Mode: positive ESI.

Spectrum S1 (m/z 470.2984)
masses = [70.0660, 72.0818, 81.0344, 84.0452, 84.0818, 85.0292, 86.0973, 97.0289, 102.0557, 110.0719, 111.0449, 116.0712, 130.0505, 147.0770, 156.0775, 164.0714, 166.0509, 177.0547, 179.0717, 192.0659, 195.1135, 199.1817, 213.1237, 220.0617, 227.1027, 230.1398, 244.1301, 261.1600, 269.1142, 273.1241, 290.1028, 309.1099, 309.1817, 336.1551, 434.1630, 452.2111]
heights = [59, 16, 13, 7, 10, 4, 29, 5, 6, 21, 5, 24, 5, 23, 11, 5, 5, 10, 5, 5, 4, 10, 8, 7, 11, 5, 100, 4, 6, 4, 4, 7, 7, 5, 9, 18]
annotation = ["C4H8N+", "C4H10N+", "C5H5O+", "C4H6NO+", "C5H10N+", "C4H5O2+", "C5H12N+", "C5H5O2+", "C4H8NO2+", "C5H8N3+", "C6H7O2+", "C5H10NO2+", "C5H8NO3+", "C5H11N2O3+", "C6H10N3O2+", "C9H10NO2+", "C8H8NO3+", "C10H9O3+", "C10H11O3+", "C10H10NO3+", "C10H15N2O2+", "C11H23N2O+", "C10H17N2O3+", "C11H10NO4+", "", "C11H20NO4+", "C10H18N3O4+", "", "C12H17N2O5+", "", "", "", "C16H25N2O4+", "", "", ""]
Identity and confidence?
Likely formula C22H39N5O6 ([M+H]+, ion C22H40N5O6+). Estimated probability 0.93. It comes off at 6.5 min.
Ranked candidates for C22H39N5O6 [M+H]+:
CCC(C)C(NC(=O)C(N)CC(C)C)C(=O)N1CCCC1C(=O)NC(CCC(N)=O)C(=O)O (in silico) 0.07
CCC(C)C(N)C(=O)NC(C(=O)N1CCCC1C(=O)NC(CCC(N)=O)C(=O)O)C(C)CC (in silico) 0.05
CCC(C)C(N)C(=O)NC(CC(C)C)C(=O)N1CCCC1C(=O)NC(CCC(N)=O)C(=O)O (in silico) 0.03
other 0.85

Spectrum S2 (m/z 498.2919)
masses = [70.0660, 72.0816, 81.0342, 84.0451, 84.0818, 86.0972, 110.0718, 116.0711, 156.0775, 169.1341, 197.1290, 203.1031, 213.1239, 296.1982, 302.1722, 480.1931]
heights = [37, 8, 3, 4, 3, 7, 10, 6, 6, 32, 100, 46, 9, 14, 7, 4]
annotation = ["C4H8N+", "C4H10N+", "", "C4H6NO+", "", "C5H12N+", "C5H8N3+", "C5H10NO2+", "C6H10N3O2+", "C9H17N2O+", "C10H17N2O2+", "C8H15N2O4+", "C10H17N2O3+", "C15H26N3O3+", "C13H24N3O5+", ""]
What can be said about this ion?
Likely formula C23H39N5O7 ([M+H]+, ion C23H40N5O7+). Estimated probability 0.99. It comes off at 6.6 min.

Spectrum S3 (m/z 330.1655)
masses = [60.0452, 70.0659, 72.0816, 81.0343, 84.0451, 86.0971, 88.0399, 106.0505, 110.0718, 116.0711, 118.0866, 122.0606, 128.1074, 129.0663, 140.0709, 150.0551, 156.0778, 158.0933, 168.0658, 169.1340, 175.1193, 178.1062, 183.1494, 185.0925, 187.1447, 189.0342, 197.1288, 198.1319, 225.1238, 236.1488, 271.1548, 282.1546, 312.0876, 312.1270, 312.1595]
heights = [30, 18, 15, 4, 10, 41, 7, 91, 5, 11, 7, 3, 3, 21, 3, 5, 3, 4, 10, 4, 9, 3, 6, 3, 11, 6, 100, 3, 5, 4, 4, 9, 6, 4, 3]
annotation = ["C2H6NO+", "C4H8N+", "C4H10N+", "", "C4H6NO+", "C5H12N+", "C3H6NO2+", "C3H8NO3+", "C5H8N3+", "C5H10NO2+", "C5H12NO2+", "", "", "C5H9N2O2+", "", "C8H8NO2+", "", "C6H12N3O2+", "C8H10NO3+", "C9H17N2O+", "", "", "C10H19N2O+", "", "C9H19N2O2+", "", "C10H17N2O2+", "", "C11H17N2O3+", "", "", "", "", "", ""]
What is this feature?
The ion is C14H24N3O6+. Estimated probability 1.00. It comes off at 6.6 min.

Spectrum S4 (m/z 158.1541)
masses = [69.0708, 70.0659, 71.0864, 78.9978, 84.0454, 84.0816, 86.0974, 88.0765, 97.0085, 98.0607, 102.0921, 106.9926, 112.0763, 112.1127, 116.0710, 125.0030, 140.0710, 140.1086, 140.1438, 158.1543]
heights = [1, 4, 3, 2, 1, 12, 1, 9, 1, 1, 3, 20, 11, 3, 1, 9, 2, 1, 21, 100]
annotation = ["", "C4H8N+ (C5H12O lost)", "C5H11+ (C4H9NO lost)", "", "", "C5H10N+ (C4H10O lost)", "", "C4H10NO+ (C5H10 lost)", "", "", "C5H12NO+ (C4H8 lost)", "", "", "C7H14N+ (C2H6O lost)", "", "", "", "", "C9H18N+ (H2O lost)", "C9H20NO+ (precursor)"]
Annotation?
Likely formula C9H19NO ([M+H]+, ion C9H20NO+). Estimated probability 0.97. It comes off at 6.5 min.

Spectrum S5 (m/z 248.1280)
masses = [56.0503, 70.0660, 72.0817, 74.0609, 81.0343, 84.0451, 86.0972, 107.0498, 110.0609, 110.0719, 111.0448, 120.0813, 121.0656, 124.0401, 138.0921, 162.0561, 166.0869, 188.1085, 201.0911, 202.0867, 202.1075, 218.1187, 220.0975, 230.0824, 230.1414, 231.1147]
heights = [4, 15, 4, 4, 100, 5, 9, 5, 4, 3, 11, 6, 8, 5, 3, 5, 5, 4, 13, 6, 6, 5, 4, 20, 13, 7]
annotation = ["", "C4H8N+", "C4H10N+", "", "C5H5O+", "C4H6NO+", "C5H12N+", "C7H7O+", "C6H8NO+", "", "C6H7O2+", "C8H10N+", "C8H9O+", "C6H6NO2+", "", "C9H8NO2+ (C5H10O lost)", "C9H12NO2+ (C5H6O lost)", "", "C13H13O2+ (CH5NO lost)", "C12H12NO2+ (C2H6O lost)", "", "C13H16NO2+ (CH2O lost)", "C12H14NO3+ (C2H4 lost)", "", "", ""]
What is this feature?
Likely formula C14H17NO3 ([M+H]+, ion C14H18NO3+). Estimated probability 0.98. It comes off at 6.5 min.

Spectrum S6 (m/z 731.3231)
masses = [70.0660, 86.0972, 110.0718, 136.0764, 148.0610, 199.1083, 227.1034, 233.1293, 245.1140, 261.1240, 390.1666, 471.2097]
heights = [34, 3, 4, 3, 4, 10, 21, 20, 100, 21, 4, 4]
annotation = ["C4H8N+", "", "C5H8N3+", "", "C5H10NO4+", "C9H15N2O3+", "C10H15N2O4+", "C13H17N2O2+", "C10H17N2O5+", "C14H17N2O3+", "", "C20H31N4O9+"]
Identity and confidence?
Likely formula C34H46N6O12 ([M+H]+, ion C34H47N6O12+). Estimated probability 0.97. It comes off at 6.5 min.

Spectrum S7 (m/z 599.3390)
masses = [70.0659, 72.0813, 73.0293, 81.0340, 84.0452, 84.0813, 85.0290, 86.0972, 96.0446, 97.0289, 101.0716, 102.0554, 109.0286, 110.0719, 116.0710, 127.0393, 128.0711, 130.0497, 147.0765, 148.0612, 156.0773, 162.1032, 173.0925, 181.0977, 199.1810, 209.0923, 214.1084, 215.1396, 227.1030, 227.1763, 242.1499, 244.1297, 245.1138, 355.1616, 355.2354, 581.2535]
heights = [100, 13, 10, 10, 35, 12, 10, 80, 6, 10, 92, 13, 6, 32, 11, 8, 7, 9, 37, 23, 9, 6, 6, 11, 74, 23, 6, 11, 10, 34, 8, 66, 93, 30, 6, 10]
annotation = ["C4H8N+", "C4H10N+", "C3H5O2+", "C5H5O+", "C4H6NO+", "C5H10N+", "C4H5O2+", "C5H12N+", "C5H6NO+", "C5H5O2+", "C4H9N2O+", "C4H8NO2+", "C6H5O2+", "C5H8N3+", "C5H10NO2+", "C6H7O3+", "C6H10NO2+", "C5H8NO3+", "C5H11N2O3+", "C5H10NO4+", "C6H10N3O2+", "C9H12N3+", "C7H13N2O3+", "C9H13N2O2+", "C11H23N2O+", "C10H13N2O3+", "C10H16NO4+", "C10H19N2O3+", "C10H15N2O4+", "C12H23N2O2+", "", "C10H18N3O4+", "C10H17N2O5+", "C15H23N4O6+", "", ""]
Which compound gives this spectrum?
Likely formula C27H46N6O9 ([M+H]+, ion C27H47N6O9+). Estimated probability 1.00. It comes off at 6.6 min.

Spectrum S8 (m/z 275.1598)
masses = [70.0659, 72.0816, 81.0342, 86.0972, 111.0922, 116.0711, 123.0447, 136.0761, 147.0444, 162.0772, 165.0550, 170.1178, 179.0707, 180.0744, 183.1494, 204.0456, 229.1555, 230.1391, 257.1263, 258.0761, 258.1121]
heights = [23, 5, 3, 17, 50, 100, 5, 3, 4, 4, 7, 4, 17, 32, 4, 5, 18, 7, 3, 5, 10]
annotation = ["C4H8N+", "C4H10N+", "", "C5H12N+", "C6H11N2+", "C5H10NO2+", "C7H7O2+", "", "", "", "C9H9O3+", "", "C10H11O3+ (C2H12N2O2 lost)", "", "", "", "C11H21N2O3+ (CH2O2 lost)", "C11H20NO4+ (CH3NO lost)", "", "", ""]
Best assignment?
Likely formula C12H22N2O5 ([M+H]+, ion C12H23N2O5+). Estimated probability 1.00. It comes off at 6.6 min.

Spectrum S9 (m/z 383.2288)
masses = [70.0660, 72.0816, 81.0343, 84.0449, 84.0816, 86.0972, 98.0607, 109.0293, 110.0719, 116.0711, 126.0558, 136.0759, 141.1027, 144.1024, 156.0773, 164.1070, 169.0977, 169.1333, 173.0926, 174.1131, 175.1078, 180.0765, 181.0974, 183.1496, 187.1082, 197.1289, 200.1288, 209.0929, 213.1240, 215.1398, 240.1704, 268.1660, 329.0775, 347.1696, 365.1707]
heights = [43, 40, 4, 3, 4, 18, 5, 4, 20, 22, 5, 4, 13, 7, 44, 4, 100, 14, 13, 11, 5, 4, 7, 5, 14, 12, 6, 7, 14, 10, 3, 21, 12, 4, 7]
annotation = ["C4H8N+", "C4H10N+", "C5H5O+", "", "C5H10N+", "C5H12N+", "C5H8NO+", "", "C5H8N3+", "C5H10NO2+", "C6H8NO2+", "", "C7H13N2O+", "C7H14NO2+", "C6H10N3O2+", "", "C8H13N2O2+", "", "C7H13N2O3+", "C8H16NO3+", "C7H15N2O3+", "", "C9H13N2O2+", "C10H19N2O+", "C8H15N2O3+", "C10H17N2O2+", "C10H18NO3+", "C10H13N2O3+", "C10H17N2O3+", "C10H19N2O3+", "", "C13H22N3O3+", "", "", ""]
What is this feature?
Likely formula C18H30N4O5 ([M+H]+, ion C18H31N4O5+). Estimated probability 1.00. It comes off at 6.6 min.

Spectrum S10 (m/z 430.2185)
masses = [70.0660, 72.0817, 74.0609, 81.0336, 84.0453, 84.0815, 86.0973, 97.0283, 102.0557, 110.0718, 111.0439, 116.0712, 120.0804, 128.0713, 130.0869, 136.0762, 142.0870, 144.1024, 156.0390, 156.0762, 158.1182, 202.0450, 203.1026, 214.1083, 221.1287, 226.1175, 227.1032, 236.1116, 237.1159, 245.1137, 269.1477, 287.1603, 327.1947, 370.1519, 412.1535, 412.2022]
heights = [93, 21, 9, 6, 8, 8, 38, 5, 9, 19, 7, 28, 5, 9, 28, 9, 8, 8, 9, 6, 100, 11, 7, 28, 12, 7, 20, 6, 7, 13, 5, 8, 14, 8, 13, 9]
annotation = ["C4H8N+", "C4H10N+", "C3H8NO+", "C5H5O+", "C4H6NO+", "C5H10N+", "C5H12N+", "C5H5O2+", "C4H8NO2+", "C5H8N3+", "C6H7O2+", "C5H10NO2+", "C8H10N+", "C6H10NO2+", "C6H12NO2+", "C8H10NO+", "C7H12NO2+", "C7H14NO2+", "", "", "C8H16NO2+", "", "C8H15N2O4+", "C10H16NO4+", "C12H17N2O2+", "", "C10H15N2O4+", "", "", "C10H17N2O5+", "", "", "", "C17H24NO8+ (C2H8N2 lost)", "", ""]
Best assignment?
Likely formula C19H31N3O8 ([M+H]+, ion C19H32N3O8+). Estimated probability 0.96. It comes off at 6.6 min.

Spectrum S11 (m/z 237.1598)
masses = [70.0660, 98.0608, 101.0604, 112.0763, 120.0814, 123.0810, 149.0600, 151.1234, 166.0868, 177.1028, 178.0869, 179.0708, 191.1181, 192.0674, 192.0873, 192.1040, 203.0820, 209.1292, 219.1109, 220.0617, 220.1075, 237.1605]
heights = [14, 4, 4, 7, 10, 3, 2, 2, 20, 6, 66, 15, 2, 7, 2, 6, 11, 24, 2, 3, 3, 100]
annotation = ["C4H8N+", "C5H8NO+", "C5H9O2+", "C6H10NO+", "C8H10N+", "C8H11O+", "", "", "C9H12NO2+ (C4H9N lost)", "C10H13N2O+ (C3H8O lost)", "C10H12NO2+ (C3H9N lost)", "", "", "", "", "", "", "C11H17N2O2+ (C2H4 lost)", "", "", "", "C13H21N2O2+ (precursor)"]
Annotation?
The ion is C13H21N2O2+. Estimated probability 0.98. It comes off at 6.5 min.

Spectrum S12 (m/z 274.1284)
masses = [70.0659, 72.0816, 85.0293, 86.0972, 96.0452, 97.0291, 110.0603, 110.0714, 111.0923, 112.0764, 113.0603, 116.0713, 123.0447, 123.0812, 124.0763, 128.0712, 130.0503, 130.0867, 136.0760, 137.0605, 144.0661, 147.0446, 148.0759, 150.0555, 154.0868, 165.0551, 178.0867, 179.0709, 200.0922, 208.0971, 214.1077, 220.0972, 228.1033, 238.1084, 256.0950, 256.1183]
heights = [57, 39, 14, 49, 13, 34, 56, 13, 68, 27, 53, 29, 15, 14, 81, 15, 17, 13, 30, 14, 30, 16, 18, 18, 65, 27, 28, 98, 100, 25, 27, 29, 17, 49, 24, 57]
annotation = ["C4H8N+", "C4H10N+", "C4H5O2+", "C5H12N+", "C5H6NO+", "C5H5O2+", "C6H8NO+", "", "", "C6H10NO+", "C6H9O2+", "C5H10NO2+", "C7H7O2+", "C8H11O+", "C7H10NO+", "C6H10NO2+", "C5H8NO3+", "C6H12NO2+", "C8H10NO+", "C8H9O2+", "C6H10NO3+", "C9H7O2+", "C9H10NO+", "C8H8NO2+", "C8H12NO2+", "C9H9O3+", "C10H12NO2+ (C2H8O4 lost)", "C10H11O3+ (C2H9NO3 lost)", "C9H14NO4+ (C3H6O2 lost)", "C11H14NO3+ (CH6O3 lost)", "C10H16NO4+ (C2H4O2 lost)", "C12H14NO3+ (3 H2O lost)", "", "C12H16NO4+ (2 H2O lost)", "C12H16O6+•", "C12H18NO5+ (H2O lost)"]
What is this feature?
The ion is C12H20NO6+. Estimated probability 1.00. It comes off at 6.6 min.

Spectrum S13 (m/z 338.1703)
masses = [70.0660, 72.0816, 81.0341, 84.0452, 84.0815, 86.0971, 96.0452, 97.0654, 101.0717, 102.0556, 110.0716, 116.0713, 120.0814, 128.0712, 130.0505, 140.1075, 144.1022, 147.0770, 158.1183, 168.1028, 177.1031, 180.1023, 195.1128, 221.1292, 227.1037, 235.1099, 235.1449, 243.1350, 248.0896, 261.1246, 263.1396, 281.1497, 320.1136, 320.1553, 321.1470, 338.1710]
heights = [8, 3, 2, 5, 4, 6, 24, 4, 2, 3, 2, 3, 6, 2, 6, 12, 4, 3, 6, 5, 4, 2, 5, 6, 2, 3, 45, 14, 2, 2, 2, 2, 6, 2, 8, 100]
annotation = ["C4H8N+", "C4H10N+", "C5H5O+", "C4H6NO+", "C5H10N+", "C5H12N+", "C5H6NO+", "C6H9O+", "C4H9N2O+", "C4H8NO2+", "C5H8N3+", "C5H10NO2+", "C8H10N+", "C6H10NO2+", "C5H8NO3+", "C8H14NO+", "C7H14NO2+", "C5H11N2O3+", "C8H16NO2+", "C9H14NO2+", "C10H13N2O+", "C10H14NO2+", "C10H15N2O2+", "C12H17N2O2+", "C10H15N2O4+", "", "C13H19N2O2+", "C11H19N2O4+ (C5H5NO lost)", "", "C14H17N2O3+ (C2H7NO2 lost)", "C14H19N2O3+ (C2H5NO2 lost)", "", "", "", "C16H21N2O5+ (NH3 lost)", "C16H24N3O5+ (precursor)"]
Annotation?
Best ion formula, uncertain: C16H24N3O5+. Estimated probability 0.53. It comes off at 6.6 min.

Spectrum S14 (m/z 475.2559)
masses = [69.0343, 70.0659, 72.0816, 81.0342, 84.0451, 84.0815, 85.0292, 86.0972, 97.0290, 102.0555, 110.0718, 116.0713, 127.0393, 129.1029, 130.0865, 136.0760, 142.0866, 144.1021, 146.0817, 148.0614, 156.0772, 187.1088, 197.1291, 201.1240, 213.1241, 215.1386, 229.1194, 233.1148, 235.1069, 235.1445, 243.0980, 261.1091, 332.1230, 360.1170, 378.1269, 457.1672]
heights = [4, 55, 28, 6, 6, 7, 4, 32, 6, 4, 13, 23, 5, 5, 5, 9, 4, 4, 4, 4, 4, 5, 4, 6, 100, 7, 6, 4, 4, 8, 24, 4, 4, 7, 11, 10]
annotation = ["C4H5O+", "C4H8N+", "C4H10N+", "C5H5O+", "C4H6NO+", "C5H10N+", "C4H5O2+", "C5H12N+", "C5H5O2+", "C4H8NO2+", "C5H8N3+", "C5H10NO2+", "C6H7O3+", "C6H13N2O+", "C6H12NO2+", "C8H10NO+", "", "C7H14NO2+", "C6H12NO3+", "", "C6H10N3O2+", "C8H15N2O3+", "", "C9H17N2O3+", "C10H17N2O3+", "", "C10H17N2O4+", "C9H17N2O5+", "", "C13H19N2O2+", "C10H15N2O5+", "C10H17N2O6+", "", "", "", ""]
What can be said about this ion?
Likely formula C24H34N4O6 ([M+H]+, ion C24H35N4O6+). Estimated probability 0.99. It comes off at 6.6 min.

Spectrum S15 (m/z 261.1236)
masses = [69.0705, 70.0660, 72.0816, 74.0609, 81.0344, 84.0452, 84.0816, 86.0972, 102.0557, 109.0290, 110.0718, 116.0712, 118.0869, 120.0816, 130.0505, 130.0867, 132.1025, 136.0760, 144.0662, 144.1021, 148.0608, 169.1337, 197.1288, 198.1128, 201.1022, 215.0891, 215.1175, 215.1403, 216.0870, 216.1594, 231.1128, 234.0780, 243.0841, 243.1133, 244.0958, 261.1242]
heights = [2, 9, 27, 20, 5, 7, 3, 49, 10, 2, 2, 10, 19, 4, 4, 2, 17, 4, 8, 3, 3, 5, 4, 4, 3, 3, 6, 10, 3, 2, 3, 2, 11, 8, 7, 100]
annotation = ["C5H9+", "C4H8N+", "C4H10N+", "C3H8NO+", "C5H5O+", "C4H6NO+", "C5H10N+", "C5H12N+", "C4H8NO2+", "C6H5O2+", "", "C5H10NO2+", "C5H12NO2+", "C8H10N+", "C5H8NO3+", "C6H12NO2+", "", "C8H10NO+", "C6H10NO3+", "", "", "", "", "", "C12H13N2O+ (C2H4O2 lost)", "", "", "", "", "", "", "", "", "C14H15N2O2+ (H2O lost)", "", "C14H17N2O3+ (precursor)"]
Identity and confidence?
Best ion formula, uncertain: C14H17N2O3+. Estimated probability 0.89. It comes off at 6.5 min.

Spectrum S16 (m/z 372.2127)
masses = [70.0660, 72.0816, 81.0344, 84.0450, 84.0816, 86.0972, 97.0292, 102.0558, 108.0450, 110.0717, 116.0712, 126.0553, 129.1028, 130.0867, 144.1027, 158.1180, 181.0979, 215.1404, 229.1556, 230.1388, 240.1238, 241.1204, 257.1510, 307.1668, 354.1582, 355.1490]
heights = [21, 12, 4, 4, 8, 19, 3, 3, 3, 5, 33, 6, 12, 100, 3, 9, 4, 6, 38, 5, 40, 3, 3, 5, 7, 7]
annotation = ["C4H8N+", "C4H10N+", "C5H5O+", "", "C5H10N+", "C5H12N+", "", "", "", "C5H8N3+", "C5H10NO2+", "C6H8NO2+", "C6H13N2O+", "C6H12NO2+", "", "C8H16NO2+", "", "C10H19N2O3+", "C11H21N2O3+", "C11H20NO4+", "C12H18NO4+", "", "", "C16H23N2O4+ (CH7NO2 lost)", "", ""]
What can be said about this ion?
Likely formula C17H29N3O6 ([M+H]+, ion C17H30N3O6+). Estimated probability 0.96. It comes off at 6.5 min.

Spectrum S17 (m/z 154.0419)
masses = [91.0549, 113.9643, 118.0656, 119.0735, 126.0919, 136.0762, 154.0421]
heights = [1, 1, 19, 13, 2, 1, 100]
annotation = ["C7H7+ (CH2ClN lost)", "", "C8H8N+ (HCl lost)", "C8H9N+•", "", "", "C8H9ClN+ (precursor)"]
Identity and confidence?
The ion is C8H9ClN+. Estimated probability 0.99. It comes off at 6.5 min.
Ranked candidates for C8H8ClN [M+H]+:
5-chloro-2,3-dihydro-1H-indole, Clc1ccc2c(c1)CCN2 0.12
4-chloro-2,3-dihydro-1H-indole, Clc1cccc2c1CCN2 0.08
7-chloro-2,3-dihydro-1H-indole, Clc1cccc2c1NCC2 0.07
6-chloro-2,3-dihydro-1H-indole, Clc1ccc2c(c1)NCC2 0.03
other 0.70

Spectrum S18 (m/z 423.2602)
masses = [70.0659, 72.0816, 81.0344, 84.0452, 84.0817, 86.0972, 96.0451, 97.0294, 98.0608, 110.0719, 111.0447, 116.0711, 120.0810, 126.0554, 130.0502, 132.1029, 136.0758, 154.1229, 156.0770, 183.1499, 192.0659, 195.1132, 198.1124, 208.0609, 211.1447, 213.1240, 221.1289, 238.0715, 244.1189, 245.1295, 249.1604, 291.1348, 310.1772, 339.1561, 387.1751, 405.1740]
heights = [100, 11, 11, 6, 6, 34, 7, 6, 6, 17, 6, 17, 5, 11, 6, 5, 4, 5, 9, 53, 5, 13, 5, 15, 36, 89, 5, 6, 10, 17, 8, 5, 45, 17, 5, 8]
annotation = ["C4H8N+", "C4H10N+", "C5H5O+", "C4H6NO+", "C5H10N+", "C5H12N+", "C5H6NO+", "C5H5O2+", "C5H8NO+", "C5H8N3+", "C6H7O2+", "C5H10NO2+", "C8H10N+", "C6H8NO2+", "C5H8NO3+", "C6H14NO2+", "C8H10NO+", "C9H16NO+", "C6H10N3O2+", "C10H19N2O+", "C10H10NO3+", "C10H15N2O2+", "", "C10H10NO4+", "C11H19N2O2+", "C10H17N2O3+", "C12H17N2O2+", "C11H12NO5+", "C11H18NO5+", "C14H17N2O2+", "C14H21N2O2+", "C15H19N2O4+", "C15H24N3O4+", "", "", ""]
Identity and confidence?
Likely formula C21H34N4O5 ([M+H]+, ion C21H35N4O5+). Estimated probability 1.00. It comes off at 6.5 min.

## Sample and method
Source given for the study: cereal vinegar sediment (food)
Acquired on: Q Exactive HF-X
This injection: method: positive mode, HSS T3, Q Exactive HF-X; extract: 80% methanol; material: cereal vinegar sediment
Data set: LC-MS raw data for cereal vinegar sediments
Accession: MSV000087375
